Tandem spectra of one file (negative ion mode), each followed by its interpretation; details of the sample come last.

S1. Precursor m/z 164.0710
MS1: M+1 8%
42.9995 3
59.0137 6
72.0089 30 C2H2NO2- (C7H8 lost)
72.9928 4
75.0085 3
85.0292 2
89.0242 4
91.0553 6 C7H7- (C2H3NO2 lost)
93.0344 2
101.0240 2
103.0549 9 C8H7- (CH3NO2 lost)
119.0499 6 C8H7O- (CH3NO lost)
120.0454 3
121.0290 4 C7H5O2- (C2H5N lost)
121.0652 2
135.0446 3
143.0351 2
147.0446 100 C9H7O2- (NH3 lost)
148.0482 4
149.0093 2
150.0318 21
164.0712 88 C9H10NO2- precursor
Level 3: C9H11NO2 | [M-H]- | Phenylalanine or isomer | NC(Cc1ccccc1)C(=O)O. Elutes at 11 s. Collision energy 30.

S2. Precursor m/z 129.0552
41.9982 5
44.9980 9 CHO2- (C5H8O lost)
55.0188 30 C3H3O- (C3H6O2 lost)
57.0343 36 C3H5O- (C3H4O2 lost)
59.0137 26 C2H3O2- (C4H6O lost)
67.0185 5 C4H3O- (C2H6O2 lost)
68.9978 10 C3HO2- (C3H8O lost)
71.0134 7 C3H3O2- (C3H6O lost)
72.9927 8 C2HO3- (C4H8 lost)
73.0292 24 C3H5O2- (C3H4O lost)
83.0498 9 C5H7O- (CH2O2 lost)
85.0292 45 C4H5O2- (C2H4O lost)
85.0657 17 C5H9O- (CO2 lost)
86.0608 9
87.0083 9 C3H3O3- (C3H6 lost)
88.0402 26
89.0239 7 C3H5O3- (C3H4 lost)
101.0240 16 C4H5O3- (C2H4 lost)
111.0086 13
111.0448 9 C6H7O2- (H2O lost)
112.0404 9
129.0554 100 C6H9O3- precursor
The ion is C6H9O3-. Elutes at 14 s. Collision energy 30.

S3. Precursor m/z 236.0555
59.0136 100 C2H3O2-
60.0169 2
61.9882 2
72.0087 1
91.0551 2
96.9597 3
116.9284 2
132.9707 1
147.0444 7 C9H7O2- (C2H3NO3 lost)
154.0111 3
164.0711 29 C9H10NO2- (C2O3 lost)
165.0746 1
174.9636 1
176.9597 3
177.9580 1
191.9835 8
192.0646 1
194.9801 3
Ion C11H10NO5-, likely [M-H]- of C11H11NO5; structure open. Elutes at 15 s. Collision energy 30.

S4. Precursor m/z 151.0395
59.0137 25 C2H3O2- (C6H4O lost)
66.0349 5
71.0136 26 C3H3O2- (C5H4O lost)
73.0292 8
83.0134 2
85.0295 3
89.0241 49
90.0272 2
94.9931 3
96.9883 2
101.0240 28 C4H5O3- (C4H2 lost)
106.9729 4
107.0497 7 C7H7O- (CO2 lost)
108.0217 4
108.0453 4
119.0348 8
123.0446 8 C7H7O2- (CO lost)
131.0352 4
133.0510 2
136.0161 100 C7H4O3-•
137.0199 3
151.0398 62 C8H7O3- precursor
The ion is C8H7O3-. Elutes at 18 s. Collision energy 30.

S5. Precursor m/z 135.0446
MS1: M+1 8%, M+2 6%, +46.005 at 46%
45.0499 1
59.0137 1 C2H3O2- (C6H4 lost)
71.0136 1 C3H3O2- (C5H4 lost)
75.0085 4
89.0244 1
92.0259 2 C6H4O-•
92.0501 2
93.0344 4 C6H5O- (C2H2O lost)
99.9256 1
106.0421 6 C7H6O-•
107.0500 19 C7H7O- (CO lost)
108.0210 2
108.0451 1
116.0061 1
120.0212 2 C7H4O2-•
123.0445 1
135.0445 100 C8H7O2- precursor
Ion C8H7O2-, likely [M-H]- of C8H8O2; structure open. Likely class: Benzene and substituted derivatives. Elutes at 18 s. Collision energy 30.
Possible structures for C8H8O2 [M-H]- (probability): 4-Hydroxyphenylacetaldehyde, O=CCc1ccc(O)cc1: 0.35; 3,4-Dihydroxystyrene, C=Cc1ccc(O)c(O)c1: 0.07; 4-(hydroxymethylidene)-5-methylidenecyclohex-2-en-1-one, C=C1CC(=O)C=CC1=CO: 0.07; Phenylacetic acid, O=C(O)Cc1ccccc1: 0.05; 1-phenylethene-1,2-diol, OC=C(O)c1ccccc1: 0.05; not listed: 0.41

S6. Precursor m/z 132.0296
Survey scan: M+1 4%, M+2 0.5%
59.0136 1
70.0296 1
71.0136 10 C3H3O2- (CH3NO2 lost)
72.0089 2
73.0292 1
88.0400 100 C3H6NO2- (CO2 lost)
89.0434 2
114.0192 8 C4H4NO3- (H2O lost)
115.0032 30 C4H3O4- (NH3 lost)
132.0297 100 C4H6NO4- precursor
The ion is C4H6NO4-. Likely class: Carboxylic acids and derivatives. Elutes at 21 s. Collision energy 30.

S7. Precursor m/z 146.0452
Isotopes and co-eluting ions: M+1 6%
57.0343 1
59.0136 1
72.0454 1
74.0245 6 C2H4NO2- glycinate
84.0452 4
85.0292 4 C4H5O2- (CH3NO2 lost)
87.0085 1
89.0241 1
98.0245 1
101.0240 1
102.0557 100 C4H8NO2- (CO2 lost)
103.0591 3
109.0403 2
116.0349 4 C4H6NO3- (CH2O lost)
127.0508 4
128.0349 60 C5H6NO3- (H2O lost)
129.0190 4 C5H5O4- (NH3 lost)
129.0379 2
146.0453 71 C5H8NO4- precursor
glutamic acid, NC(CCC(=O)O)C(=O)O; C5H9NO4, [M-H]-. No standard was run. Likely class: Carboxylic acids and derivatives. Elutes at 22 s. Collision energy 30.
Possible structures for C5H9NO4 [M-H]- (probability): glutamic acid, NC(CCC(=O)O)C(=O)O: 0.94; not listed: 0.06

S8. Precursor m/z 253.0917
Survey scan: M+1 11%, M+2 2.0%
59.0136 100 C2H3O2-
62.9584 1
73.0295 2
89.0243 2
101.0240 3
143.0241 1
161.0446 7 C6H9O5- (C3H8O3 lost)
163.0247 1
184.0568 1
193.0711 24 C7H13O6- (C2H4O2 lost)
211.8511 1
The ion is C9H17O8-. Likely class: Organooxygen compounds. Elutes at 23 s. Collision energy 30.

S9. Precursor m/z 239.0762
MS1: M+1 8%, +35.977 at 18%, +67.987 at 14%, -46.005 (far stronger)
59.0136 100 C2H3O2-
62.9908 9
71.0136 20 C3H3O2-
87.0086 14 C3H3O3-
88.0401 12
89.0241 77 C3H5O3-
100.0402 5
101.0240 19 C4H5O3-
114.0558 5
119.0346 7 C4H7O4-
140.9591 33
148.9671 39
149.0449 12 C5H9O5- (C3H6O3 lost)
161.0445 13 C6H9O5- (C2H6O3 lost)
164.0381 27
165.0401 17 C5H9O6- (C3H6O2 lost)
172.0459 15
179.0555 70 C6H11O6- (C2H4O2 lost)
186.0251 11
214.0566 31
221.0658 7 C8H13O7- (H2O lost)
239.0775 11 C8H15O8- precursor
The ion is C8H15O8-. Elutes at 23 s. Collision energy 30.

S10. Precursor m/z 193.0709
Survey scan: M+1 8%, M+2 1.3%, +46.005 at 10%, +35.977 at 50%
44.9981 7
59.0136 31 C2H3O2-
69.0343 7 C4H5O-
71.0136 17 C3H3O2-
72.9928 6 C2HO3-
73.0292 35 C3H5O2-
81.0343 4 C5H5O-
83.0135 11 C4H3O2-
85.0292 33 C4H5O2-
87.0084 24 C3H3O3-
89.0241 5
97.0291 15 C5H5O2- (C2H8O4 lost)
99.0084 23 C4H3O3- (C3H10O3 lost)
101.0240 58 C4H5O3- (C3H8O3 lost)
113.0240 12 C5H5O3- (C2H8O3 lost)
125.0239 16 C6H5O3- (CH8O3 lost)
141.0188 17 C6H5O4- (CH8O2 lost)
155.0344 10
161.0448 100 C6H9O5- (CH4O lost)
162.0483 5
175.0605 5 C7H11O5- (H2O lost)
193.0709 79 C7H13O6- precursor
C7H14O6, [M-H]-: Quebrachitol or an isomer (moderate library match). COC1C(O)C(O)C(O)C(O)C1O Possibly an in-source product of S8. Elutes at 23 s. Collision energy 30.

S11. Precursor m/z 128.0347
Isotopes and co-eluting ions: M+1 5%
55.0188 2 C3H3O- (C2H3NO2 lost)
84.0452 1 C4H6NO- (CO2 lost)
85.0292 1 C4H5O2- (HNCO lost)
128.0348 100 C5H6NO3- precursor
Ion C5H6NO3-, likely [M-H]- of C5H7NO3; structure open. Elutes at 24 s. Collision energy 30.
Possible structures for C5H7NO3 [M-H]- (probability): dimethadione, CC1(C)OC(=O)N=C1O: 0.38; N-Acryloylglycine, C=CC(=O)NCC(=O)O: 0.11; 5-ethyl-1,3-oxazolidine-2,4-dione, CCC1OC(=O)NC1=O: 0.04; not listed: 0.47

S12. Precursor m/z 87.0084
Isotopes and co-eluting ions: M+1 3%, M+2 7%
41.0032 4 C2HO- (CH2O2 lost)
43.0188 6 C2H3O- (CO2 lost)
59.0136 2 C2H3O2- (CO lost)
71.0134 1
87.0084 100 C3H3O3- precursor
The ion is C3H3O3-. Elutes at 24 s. Collision energy 30.

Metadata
Sample origin: Medicago sativa (alfalfa silage)
MS platform: Thermo Orbitrap Exploris 120
Treatment: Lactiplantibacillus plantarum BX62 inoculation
Material: alfalfa silage
Method: negative mode
Run details: chromatography: Reversed phase; Phenomenex Kinetex HILIC (50 x 2.1 mm, 2.6 μm); factor: BX62 inoculation; sample source: BX62 Silage
Project: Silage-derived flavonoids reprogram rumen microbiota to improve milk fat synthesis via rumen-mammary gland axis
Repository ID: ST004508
